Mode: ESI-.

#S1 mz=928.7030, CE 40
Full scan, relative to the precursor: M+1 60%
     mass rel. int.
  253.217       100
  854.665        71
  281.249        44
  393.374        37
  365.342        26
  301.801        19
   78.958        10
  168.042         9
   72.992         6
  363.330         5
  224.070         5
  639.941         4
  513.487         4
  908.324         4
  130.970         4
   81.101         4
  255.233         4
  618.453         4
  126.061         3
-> Fragments are those of a phosphatidylcholine. Mass fits PC 42:2, C50H96NO8P, as [M+CH3COO]-. RT = 475 s.
Fragment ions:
72.992: C2HO3-
78.958: O3P-
168.042: C4H11NO4P-
224.070: C7H15NO5P-
253.217: C16H29O2-
255.233: C16H31O2-
281.249: C18H33O2-
365.342: C24H45O2-
393.374: C26H49O2-
513.487: C32H65O4-
854.665: C49H93NO8P-

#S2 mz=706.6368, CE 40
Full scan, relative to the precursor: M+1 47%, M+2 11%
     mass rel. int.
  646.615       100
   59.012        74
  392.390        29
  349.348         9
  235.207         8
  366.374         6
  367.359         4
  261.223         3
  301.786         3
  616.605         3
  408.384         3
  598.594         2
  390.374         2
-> Ion formula C44H84NO5-; adduct and structure open. Class: Sphingolipids. RT = 490 s.
Fragment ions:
349.348: C24H45O-
366.374: C24H48NO-
392.390: C26H50NO-
646.615: C42H80NO3-

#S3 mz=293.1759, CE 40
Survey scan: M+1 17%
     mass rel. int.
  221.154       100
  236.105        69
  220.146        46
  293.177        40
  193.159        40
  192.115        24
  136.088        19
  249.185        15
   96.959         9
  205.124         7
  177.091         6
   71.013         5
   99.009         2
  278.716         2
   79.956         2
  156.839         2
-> The ion is best explained as C17H25O4-. RT = 490 s.
Fragment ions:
136.088: C9H12O-•
177.091: C11H13O2-
192.115: C12H16O2-•
193.159: C13H21O-
220.146: C14H20O2-•
221.154: C14H21O2-
236.105: C13H16O4-•
249.185: C16H25O2-
293.177: C17H25O4- precursor

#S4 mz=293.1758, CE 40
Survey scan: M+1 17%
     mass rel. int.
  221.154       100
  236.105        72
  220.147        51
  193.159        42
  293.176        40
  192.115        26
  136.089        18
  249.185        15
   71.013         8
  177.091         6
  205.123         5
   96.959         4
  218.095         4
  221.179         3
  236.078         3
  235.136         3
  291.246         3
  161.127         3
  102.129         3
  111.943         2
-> Formula only (level 4): ion C17H25O4-; adduct uncertain. RT = 470 s.
Fragment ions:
136.089: C9H12O-•
177.091: C11H13O2-
192.115: C12H16O2-•
193.159: C13H21O-
205.123: C13H17O2-
220.147: C14H20O2-•
221.154: C14H21O2-
236.105: C13H16O4-•
249.185: C16H25O2-
293.176: C17H25O4- precursor

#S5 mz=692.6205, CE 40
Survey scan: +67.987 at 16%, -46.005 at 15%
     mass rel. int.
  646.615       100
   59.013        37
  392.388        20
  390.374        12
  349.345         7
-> Ion formula C43H82NO5-; adduct and structure open. RT = 486 s.
Fragment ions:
390.374: C26H48NO-
392.388: C26H50NO-
646.615: C42H80NO3-

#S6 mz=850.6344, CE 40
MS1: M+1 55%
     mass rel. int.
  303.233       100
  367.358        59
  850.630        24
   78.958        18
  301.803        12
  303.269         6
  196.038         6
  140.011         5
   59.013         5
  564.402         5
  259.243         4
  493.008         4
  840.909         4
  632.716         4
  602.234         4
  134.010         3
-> [M-H]- of PE 20:4_24:0, C49H90NO8P (rule-based lipid annotation). RT = 486 s.
Fragment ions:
59.013: C2H3O2-
140.011: C2H7NO4P-
196.038: C5H11NO5P-
259.243: C19H31-
303.233: C20H31O2-
303.269: C21H35O-
367.358: C24H47O2-
564.402: C29H59NO7P-
850.630: C49H89NO8P- precursor

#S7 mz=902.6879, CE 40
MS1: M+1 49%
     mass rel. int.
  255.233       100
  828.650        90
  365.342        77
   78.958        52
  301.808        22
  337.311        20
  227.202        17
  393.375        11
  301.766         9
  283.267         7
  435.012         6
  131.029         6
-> Lipid: PC 16:0_24:1 (C48H94NO8P, [M+CH3COO]-). RT = 467 s.
Fragment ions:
227.202: C14H27O2-
255.233: C16H31O2-
337.311: C22H41O2-
365.342: C24H45O2-
828.650: C47H91NO8P-

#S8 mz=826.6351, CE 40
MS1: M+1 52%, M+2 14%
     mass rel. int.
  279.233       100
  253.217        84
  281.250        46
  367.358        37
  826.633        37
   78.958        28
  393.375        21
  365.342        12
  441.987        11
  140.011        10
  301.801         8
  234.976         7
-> Level 3: PE 42:2 | C47H90NO8P | [M-H]-. RT = 490 s.
Fragment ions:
140.011: C2H7NO4P-
253.217: C16H29O2-
279.233: C18H31O2-
365.342: C24H45O2-
367.358: C24H47O2-
826.633: C47H89NO8P- precursor

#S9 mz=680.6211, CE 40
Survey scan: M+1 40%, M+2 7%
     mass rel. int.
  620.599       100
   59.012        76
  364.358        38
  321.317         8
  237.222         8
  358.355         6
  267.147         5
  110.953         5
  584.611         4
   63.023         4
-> Ion formula C42H82NO5-; adduct and structure open. Class: Sphingolipids. RT = 479 s.
Fragment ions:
237.222: C16H29O-
364.358: C24H46NO-
620.599: C40H78NO3-

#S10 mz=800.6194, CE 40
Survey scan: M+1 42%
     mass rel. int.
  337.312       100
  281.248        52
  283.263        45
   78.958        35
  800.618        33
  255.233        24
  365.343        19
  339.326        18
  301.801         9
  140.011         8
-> PE 40:1, C45H88NO8P, [M-H]-; phosphatidylethanolamine by its class-specific fragments. RT = 477 s.
Fragment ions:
140.011: C2H7NO4P-
255.233: C16H31O2-
281.248: C18H33O2-
337.312: C22H41O2-
339.326: C22H43O2-
365.343: C24H45O2-
800.618: C45H87NO8P- precursor

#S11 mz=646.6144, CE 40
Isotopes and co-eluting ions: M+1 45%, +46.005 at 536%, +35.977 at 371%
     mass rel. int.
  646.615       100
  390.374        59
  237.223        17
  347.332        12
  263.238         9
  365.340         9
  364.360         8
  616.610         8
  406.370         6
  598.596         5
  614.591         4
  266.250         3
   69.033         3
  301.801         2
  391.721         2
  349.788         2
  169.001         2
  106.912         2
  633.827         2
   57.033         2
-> Ion formula C42H80NO3-; adduct and structure open. Class: Sphingolipids. RT = 478 s.
Fragment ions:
237.223: C16H29O-
263.238: C18H31O-
347.332: C24H43O-
390.374: C26H48NO-
646.615: C42H80NO3- precursor

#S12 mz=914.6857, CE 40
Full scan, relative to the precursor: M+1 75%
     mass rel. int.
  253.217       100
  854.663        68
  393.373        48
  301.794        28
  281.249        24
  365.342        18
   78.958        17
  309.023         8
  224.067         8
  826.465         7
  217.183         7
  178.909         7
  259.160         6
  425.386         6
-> Level 3: PC 42:2 | C50H96NO8P | [M+HCOO]-. Sum composition; the individual chains are not resolved. RT = 476 s.
Fragment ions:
78.958: O3P-
253.217: C16H29O2-
281.249: C18H33O2-
365.342: C24H45O2-
393.373: C26H49O2-
854.663: C49H93NO8P-

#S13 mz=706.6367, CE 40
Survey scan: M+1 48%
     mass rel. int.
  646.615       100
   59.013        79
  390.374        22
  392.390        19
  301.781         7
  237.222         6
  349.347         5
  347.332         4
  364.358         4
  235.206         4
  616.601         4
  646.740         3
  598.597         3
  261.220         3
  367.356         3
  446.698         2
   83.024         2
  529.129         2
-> Ion formula C44H84NO5-; adduct and structure open. Class: Sphingolipids. RT = 485 s.
Fragment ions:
235.206: C16H27O-
237.222: C16H29O-
347.332: C24H43O-
349.347: C24H45O-
364.358: C24H46NO-
390.374: C26H48NO-
392.390: C26H50NO-
646.615: C42H80NO3-

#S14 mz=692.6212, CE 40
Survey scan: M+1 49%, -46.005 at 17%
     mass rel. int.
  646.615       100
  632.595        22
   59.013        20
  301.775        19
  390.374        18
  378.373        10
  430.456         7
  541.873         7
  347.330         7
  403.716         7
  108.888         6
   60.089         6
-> Ion formula C43H82NO5-; adduct and structure open. RT = 477 s.
Fragment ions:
378.373: C25H48NO-
390.374: C26H48NO-
646.615: C42H80NO3-

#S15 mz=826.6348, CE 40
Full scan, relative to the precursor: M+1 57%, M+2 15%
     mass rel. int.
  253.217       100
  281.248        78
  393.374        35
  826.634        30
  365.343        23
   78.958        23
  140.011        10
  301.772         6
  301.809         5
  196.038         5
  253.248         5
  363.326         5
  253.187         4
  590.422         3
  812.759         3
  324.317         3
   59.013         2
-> Level 3: PE 42:2 | C47H90NO8P | [M-H]-. RT = 485 s.
Fragment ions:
140.011: C2H7NO4P-
196.038: C5H11NO5P-
253.217: C16H29O2-
281.248: C18H33O2-
363.326: C24H43O2-
365.343: C24H45O2-
393.374: C26H49O2-
826.634: C47H89NO8P- precursor

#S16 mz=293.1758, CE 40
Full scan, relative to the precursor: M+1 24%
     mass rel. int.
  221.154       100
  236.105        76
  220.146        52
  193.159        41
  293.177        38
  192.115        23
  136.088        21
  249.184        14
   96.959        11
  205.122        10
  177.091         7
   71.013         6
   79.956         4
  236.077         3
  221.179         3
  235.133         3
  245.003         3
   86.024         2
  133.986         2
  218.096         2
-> Level 4: C17H25O4-. RT = 474 s.
Fragment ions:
136.088: C9H12O-•
192.115: C12H16O2-•
193.159: C13H21O-
205.122: C13H17O2-
220.146: C14H20O2-•
221.154: C14H21O2-
236.105: C13H16O4-•
293.177: C17H25O4- precursor

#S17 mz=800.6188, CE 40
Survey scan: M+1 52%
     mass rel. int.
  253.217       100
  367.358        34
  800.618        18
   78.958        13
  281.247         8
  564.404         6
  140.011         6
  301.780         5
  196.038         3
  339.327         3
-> PE 16:1_24:0, C45H88NO8P, [M-H]-; phosphatidylethanolamine by its class-specific fragments. RT = 486 s.
Fragment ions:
140.011: C2H7NO4P-
253.217: C16H29O2-
281.247: C18H33O2-
367.358: C24H47O2-
564.404: C29H59NO7P-
800.618: C45H87NO8P- precursor

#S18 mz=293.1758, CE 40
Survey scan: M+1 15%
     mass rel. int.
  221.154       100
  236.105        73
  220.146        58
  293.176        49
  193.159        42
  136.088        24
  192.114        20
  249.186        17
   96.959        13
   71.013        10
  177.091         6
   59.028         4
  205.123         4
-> Level 4: C17H25O4-. RT = 479 s.
Fragment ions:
177.091: C11H13O2-
192.114: C12H16O2-•
193.159: C13H21O-
205.123: C13H17O2-
220.146: C14H20O2-•
221.154: C14H21O2-
236.105: C13H16O4-•
249.186: C16H25O2-
293.176: C17H25O4- precursor

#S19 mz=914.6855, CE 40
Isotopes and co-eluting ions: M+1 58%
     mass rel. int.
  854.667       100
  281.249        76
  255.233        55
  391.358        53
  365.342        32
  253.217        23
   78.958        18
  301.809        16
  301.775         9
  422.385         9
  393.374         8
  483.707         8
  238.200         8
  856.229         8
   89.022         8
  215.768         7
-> Lipid: PC 42:2 (C50H96NO8P, [M+HCOO]-). RT = 467 s.
Fragment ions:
253.217: C16H29O2-
255.233: C16H31O2-
281.249: C18H33O2-
365.342: C24H45O2-
391.358: C26H47O2-
393.374: C26H49O2-

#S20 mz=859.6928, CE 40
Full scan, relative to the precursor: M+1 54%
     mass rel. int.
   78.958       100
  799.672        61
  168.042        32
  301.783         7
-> Fragments are those of a sphingomyelin. Mass fits SM 42:1;O2, C47H95N2O6P, as [M+HCOO]-. RT = 473 s.
Fragment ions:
168.042: C4H11NO4P-

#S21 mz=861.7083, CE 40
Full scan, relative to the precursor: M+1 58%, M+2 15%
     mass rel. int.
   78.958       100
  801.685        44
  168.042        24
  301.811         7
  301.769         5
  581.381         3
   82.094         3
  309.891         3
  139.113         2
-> [M+HCOO]- of SM 42:0;O2, C47H97N2O6P (rule-based lipid annotation). RT = 483 s.
Fragment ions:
168.042: C4H11NO4P-
801.685: C46H94N2O6P-

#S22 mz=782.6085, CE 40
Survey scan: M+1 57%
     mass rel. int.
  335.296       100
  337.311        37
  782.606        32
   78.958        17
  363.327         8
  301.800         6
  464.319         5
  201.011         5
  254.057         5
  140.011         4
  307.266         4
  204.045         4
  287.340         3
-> Likely formula C45H86NO7P ([M-H]-, ion C45H85NO7P-). Class: Glycerophospholipids. RT = 469 s.
Fragment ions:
78.958: O3P-
335.296: C22H39O2-
337.311: C22H41O2-
363.327: C24H43O2-
782.606: C45H85NO7P- precursor

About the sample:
Source: Homo sapiens; Rickettsia parkeri
Instrument: Thermo Q Exactive HF hybrid Orbitrap
Treatment: Rickettsia parkeri infection
Time: 4 days
Strain: A549
Material: A549 cells
Data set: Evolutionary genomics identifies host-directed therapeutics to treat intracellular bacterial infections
